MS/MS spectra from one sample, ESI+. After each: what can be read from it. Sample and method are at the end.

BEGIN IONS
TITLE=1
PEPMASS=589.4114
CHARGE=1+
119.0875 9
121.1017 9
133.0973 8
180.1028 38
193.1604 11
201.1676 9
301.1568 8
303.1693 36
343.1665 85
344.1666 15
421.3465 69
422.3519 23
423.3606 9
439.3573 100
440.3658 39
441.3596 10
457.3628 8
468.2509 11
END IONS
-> Composition C35H57O7+; not identified further. (p = 0.95). Observed at 4.8 min.
Peak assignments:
440.3658: C30H48O2+•
439.3573: C30H47O2+
423.3606: C30H47O+
421.3465: C30H45O+
193.1604: C13H21O+
121.1017: C9H13+

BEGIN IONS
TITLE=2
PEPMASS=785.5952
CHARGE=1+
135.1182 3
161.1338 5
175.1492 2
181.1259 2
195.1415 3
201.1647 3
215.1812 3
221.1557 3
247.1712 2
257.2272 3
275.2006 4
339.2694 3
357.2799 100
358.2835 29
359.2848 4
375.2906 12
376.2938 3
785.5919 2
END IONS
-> Composition C48H81O8+; not identified further. (p = 1.00). Observed at 5.2 min.
Peak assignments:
785.5919: precursor
375.2906: C24H39O3+
357.2799: C24H37O2+
161.1338: C12H17+

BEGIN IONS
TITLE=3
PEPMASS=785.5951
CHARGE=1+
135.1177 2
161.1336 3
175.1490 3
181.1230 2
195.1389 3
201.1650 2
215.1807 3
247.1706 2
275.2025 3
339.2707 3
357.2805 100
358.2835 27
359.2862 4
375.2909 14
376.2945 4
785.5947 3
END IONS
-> Composition C48H81O8+; not identified further. Class: Steroids and steroid derivatives. (p = 1.00). Observed at 5.2 min.
Peak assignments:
785.5947: precursor
375.2909: C24H39O3+
357.2805: C24H37O2+

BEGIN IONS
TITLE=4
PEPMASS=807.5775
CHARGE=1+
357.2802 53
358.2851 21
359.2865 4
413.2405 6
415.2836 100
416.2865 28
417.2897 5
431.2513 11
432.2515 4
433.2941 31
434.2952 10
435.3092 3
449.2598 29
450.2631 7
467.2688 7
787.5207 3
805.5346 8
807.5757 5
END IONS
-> Composition C48H80NaO8+; not identified further. (p = 1.00). Observed at 5.2 min.
Peak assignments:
807.5757: precursor
467.2688: C25H39O8+

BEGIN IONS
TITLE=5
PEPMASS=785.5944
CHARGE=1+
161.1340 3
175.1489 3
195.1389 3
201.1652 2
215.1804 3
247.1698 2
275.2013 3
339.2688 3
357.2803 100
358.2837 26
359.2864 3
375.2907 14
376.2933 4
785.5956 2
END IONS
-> Composition C48H81O8+; not identified further. (p = 1.00). Observed at 5.2 min.
Peak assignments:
785.5956: precursor
375.2907: C24H39O3+
357.2803: C24H37O2+

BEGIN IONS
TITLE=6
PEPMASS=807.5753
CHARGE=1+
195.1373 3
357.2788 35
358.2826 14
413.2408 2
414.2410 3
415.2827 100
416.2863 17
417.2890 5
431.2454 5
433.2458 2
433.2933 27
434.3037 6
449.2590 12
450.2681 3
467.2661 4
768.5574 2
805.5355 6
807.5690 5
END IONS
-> Composition C48H80NaO8+; not identified further. (p = 1.00). Observed at 5.2 min.
Peak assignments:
807.5690: precursor
431.2454: C25H35O6+

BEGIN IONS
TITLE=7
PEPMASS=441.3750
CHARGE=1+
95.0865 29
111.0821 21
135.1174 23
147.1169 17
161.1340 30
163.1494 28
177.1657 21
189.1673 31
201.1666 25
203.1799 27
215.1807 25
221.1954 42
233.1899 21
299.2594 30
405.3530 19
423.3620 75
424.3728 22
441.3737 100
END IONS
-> Composition C30H49O2+; not identified further. (p = 0.99). Observed at 5.3 min.
Peak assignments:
441.3737: precursor
424.3728: C30H48O+•
423.3620: C30H47O+ loss of H2O
405.3530: C30H45+ loss of 2 H2O
233.1899: C16H25O+
215.1807: C16H23+
203.1799: C15H23+
163.1494: C12H19+
161.1340: C12H17+
147.1169: C11H15+
135.1174: C10H15+
95.0865: C7H11+

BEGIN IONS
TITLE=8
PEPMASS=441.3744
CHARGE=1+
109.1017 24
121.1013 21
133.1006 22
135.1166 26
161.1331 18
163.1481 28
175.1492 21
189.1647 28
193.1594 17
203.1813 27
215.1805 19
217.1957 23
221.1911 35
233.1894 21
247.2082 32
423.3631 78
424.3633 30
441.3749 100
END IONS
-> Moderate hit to Soyaspongenol C, CC1(C)C=CC2(C)CCC3(C)C(=CCC4C5(C)CCC(O)C(C)(CO)C5CCC43C)C2C1; C30H48O2 as [M+H]+. The formula is firmer than the structure. Observed at 5.3 min.
Peak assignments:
441.3749: precursor
423.3631: C30H47O+ loss of H2O
247.2082: C17H27O+
233.1894: C16H25O+
221.1911: C15H25O+
217.1957: C16H25+
215.1805: C16H23+
203.1813: C15H23+
189.1647: C14H21+
175.1492: C13H19+
163.1481: C12H19+
161.1331: C12H17+
135.1166: C10H15+
133.1006: C10H13+
121.1013: C9H13+
109.1017: C8H13+

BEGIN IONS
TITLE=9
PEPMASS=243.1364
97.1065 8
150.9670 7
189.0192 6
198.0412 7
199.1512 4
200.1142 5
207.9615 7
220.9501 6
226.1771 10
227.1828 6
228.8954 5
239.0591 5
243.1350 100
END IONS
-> Unknown. Observed at 5.5 min.

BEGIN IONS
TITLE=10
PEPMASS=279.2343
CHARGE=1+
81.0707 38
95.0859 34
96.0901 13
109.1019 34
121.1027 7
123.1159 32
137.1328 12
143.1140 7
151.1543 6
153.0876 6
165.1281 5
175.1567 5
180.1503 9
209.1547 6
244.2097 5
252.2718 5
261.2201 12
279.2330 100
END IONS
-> Composition C18H31O2+; not identified further. (p = 0.95). Observed at 5.6 min.
Peak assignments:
279.2330: precursor
209.1547: C13H21O2+ loss of C5H10
165.1281: C11H17O+
137.1328: C10H17+
121.1027: C9H13+
109.1019: C8H13+
95.0859: C7H11+
81.0707: C6H9+

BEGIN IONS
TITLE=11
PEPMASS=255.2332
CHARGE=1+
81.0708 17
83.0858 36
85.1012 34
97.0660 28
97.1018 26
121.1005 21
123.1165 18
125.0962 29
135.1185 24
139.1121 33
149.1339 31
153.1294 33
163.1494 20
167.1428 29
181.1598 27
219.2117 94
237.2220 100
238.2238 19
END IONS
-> Composition C16H31O2+; not identified further. (p = 1.00). Observed at 5.7 min.
Peak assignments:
237.2220: C16H29O+ loss of H2O
219.2117: C16H27+ loss of 2 H2O
181.1598: C12H21O+ loss of C4H10O
167.1428: C11H19O+ loss of C5H12O
139.1121: C9H15O+
125.0962: C8H13O+
123.1165: C9H15+
121.1005: C9H13+
97.1018: C7H13+
97.0660: C6H9O+
85.1012: C6H13+
83.0858: C6H11+
81.0708: C6H9+

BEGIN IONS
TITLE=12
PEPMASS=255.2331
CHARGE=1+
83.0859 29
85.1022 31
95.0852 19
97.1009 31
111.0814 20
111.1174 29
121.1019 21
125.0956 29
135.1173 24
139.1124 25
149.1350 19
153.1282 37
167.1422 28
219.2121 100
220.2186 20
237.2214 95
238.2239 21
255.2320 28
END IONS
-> Composition C16H31O2+; not identified further. (p = 1.00). Observed at 5.7 min.
Peak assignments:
255.2320: precursor
237.2214: C16H29O+ loss of H2O
219.2121: C16H27+ loss of 2 H2O
153.1282: C10H17O+
139.1124: C9H15O+
135.1173: C10H15+
125.0956: C8H13O+
121.1019: C9H13+
111.1174: C8H15+
111.0814: C7H11O+
97.1009: C7H13+
95.0852: C7H11+
85.1022: C6H13+
83.0859: C6H11+

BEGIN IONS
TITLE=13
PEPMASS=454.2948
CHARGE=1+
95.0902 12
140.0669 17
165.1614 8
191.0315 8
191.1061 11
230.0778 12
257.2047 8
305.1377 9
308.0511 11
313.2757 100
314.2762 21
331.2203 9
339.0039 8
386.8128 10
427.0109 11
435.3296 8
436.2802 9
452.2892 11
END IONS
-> lysophosphatidylethanolamine; LPE 16:0; C21H44NO7P; [M+H]+. Observed at 5.7 min.
Peak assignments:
313.2757: C19H37O3+
230.0778: C6H17NO6P+
191.1061: C12H15O2+
191.0315: C3H12O7P+

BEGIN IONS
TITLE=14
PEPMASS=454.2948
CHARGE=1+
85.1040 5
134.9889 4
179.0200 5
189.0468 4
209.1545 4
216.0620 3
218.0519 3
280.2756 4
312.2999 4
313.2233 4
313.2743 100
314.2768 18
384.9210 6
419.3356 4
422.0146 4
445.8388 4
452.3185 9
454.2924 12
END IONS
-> Fragments are those of a lysophosphatidylethanolamine. Mass fits LPE 16:0, C21H44NO7P, as [M+H]+. Branching and the place of the chain on the backbone are not determined. Observed at 5.8 min.
Peak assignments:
454.2924: precursor
313.2743: C19H37O3+

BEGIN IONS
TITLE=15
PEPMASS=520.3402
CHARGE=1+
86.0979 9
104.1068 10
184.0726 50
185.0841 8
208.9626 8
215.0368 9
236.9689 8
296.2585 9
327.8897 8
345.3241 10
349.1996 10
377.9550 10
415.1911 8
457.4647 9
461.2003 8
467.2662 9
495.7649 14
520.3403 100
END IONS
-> LPC 18:2, C26H50NO7P, [M+H]+; lysophosphatidylcholine by its class-specific fragments. Double-bond position and branching are not determined. Observed at 5.8 min.
Peak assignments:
520.3403: precursor
296.2585: C18H34NO2+
185.0841: C12H11NO+•
184.0726: C5H15NO4P+
104.1068: C5H14NO+

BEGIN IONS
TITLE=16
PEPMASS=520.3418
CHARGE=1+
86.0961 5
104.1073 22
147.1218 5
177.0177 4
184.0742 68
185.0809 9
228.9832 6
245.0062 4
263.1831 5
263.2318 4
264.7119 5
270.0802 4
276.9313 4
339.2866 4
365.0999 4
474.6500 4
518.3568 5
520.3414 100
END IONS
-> LPC 18:2, C26H50NO7P, [M+H]+; lysophosphatidylcholine by its class-specific fragments. Observed at 5.8 min.
Peak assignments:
520.3414: precursor
185.0809: C9H13O4+
184.0742: C5H15NO4P+
104.1073: C5H14NO+
86.0961: C5H12N+

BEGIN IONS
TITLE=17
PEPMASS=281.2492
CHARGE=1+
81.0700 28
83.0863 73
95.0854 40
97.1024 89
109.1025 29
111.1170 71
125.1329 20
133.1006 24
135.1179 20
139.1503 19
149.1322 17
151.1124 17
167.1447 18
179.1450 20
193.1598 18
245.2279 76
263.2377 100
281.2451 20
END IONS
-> Composition C18H33O2+; not identified further. (p = 1.00). Observed at 6.0 min.
Peak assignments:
281.2451: precursor
263.2377: C18H31O+ loss of H2O
245.2279: C18H29+ loss of 2 H2O
193.1598: C13H21O+ loss of C5H12O
167.1447: C11H19O+
151.1124: C10H15O+
149.1322: C11H17+
135.1179: C10H15+
133.1006: C10H13+
125.1329: C9H17+
111.1170: C8H15+
109.1025: C8H13+
97.1024: C7H13+
95.0854: C7H11+
83.0863: C6H11+
81.0700: C6H9+

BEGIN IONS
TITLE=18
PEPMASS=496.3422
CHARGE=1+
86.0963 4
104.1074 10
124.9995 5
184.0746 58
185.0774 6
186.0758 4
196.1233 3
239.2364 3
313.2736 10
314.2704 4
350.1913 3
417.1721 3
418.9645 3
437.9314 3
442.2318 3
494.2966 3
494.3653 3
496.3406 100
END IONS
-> lysophosphatidylcholine; LPC 16:0; C24H50NO7P; [M+H]+. Observed at 6.1 min.
Peak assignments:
496.3406: precursor
314.2704: C18H36NO3+
313.2736: C19H37O3+
239.2364: C16H31O+
186.0758: C8H12NO4+
184.0746: C5H15NO4P+
124.9995: C2H6O4P+
104.1074: C5H14NO+
86.0963: C5H12N+

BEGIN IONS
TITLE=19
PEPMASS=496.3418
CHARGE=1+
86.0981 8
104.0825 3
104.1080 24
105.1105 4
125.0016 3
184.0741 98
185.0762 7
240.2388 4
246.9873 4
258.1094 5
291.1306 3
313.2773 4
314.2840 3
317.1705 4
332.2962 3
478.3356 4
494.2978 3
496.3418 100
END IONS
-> Level 3: LPC 16:0 | C24H50NO7P | [M+H]+. Observed at 6.1 min.
Peak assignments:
496.3418: precursor
258.1094: C8H21NO6P+
184.0741: C5H15NO4P+
104.1080: C5H14NO+

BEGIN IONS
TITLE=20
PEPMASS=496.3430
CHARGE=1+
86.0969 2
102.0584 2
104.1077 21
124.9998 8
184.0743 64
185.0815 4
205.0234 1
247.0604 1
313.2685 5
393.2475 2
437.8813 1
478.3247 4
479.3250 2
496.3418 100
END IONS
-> Fragments are those of a lysophosphatidylcholine. Mass fits LPC 16:0, C24H50NO7P, as [M+H]+. Observed at 6.1 min.
Peak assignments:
496.3418: precursor
185.0815: C9H13O4+
184.0743: C5H15NO4P+
124.9998: C2H6O4P+
104.1077: C5H14NO+

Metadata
Organism: Homo sapiens
Acquired on: impact
Study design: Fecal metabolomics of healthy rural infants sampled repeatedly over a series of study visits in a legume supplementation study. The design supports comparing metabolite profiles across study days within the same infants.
Run details: time: day 2; material: feces; clinical group: healthy; method: C18 reverse phase, ESI positive, Maxis Impact HD; extract: ethanol-water (9:1)
Study: Malawi Legume Study
Accession: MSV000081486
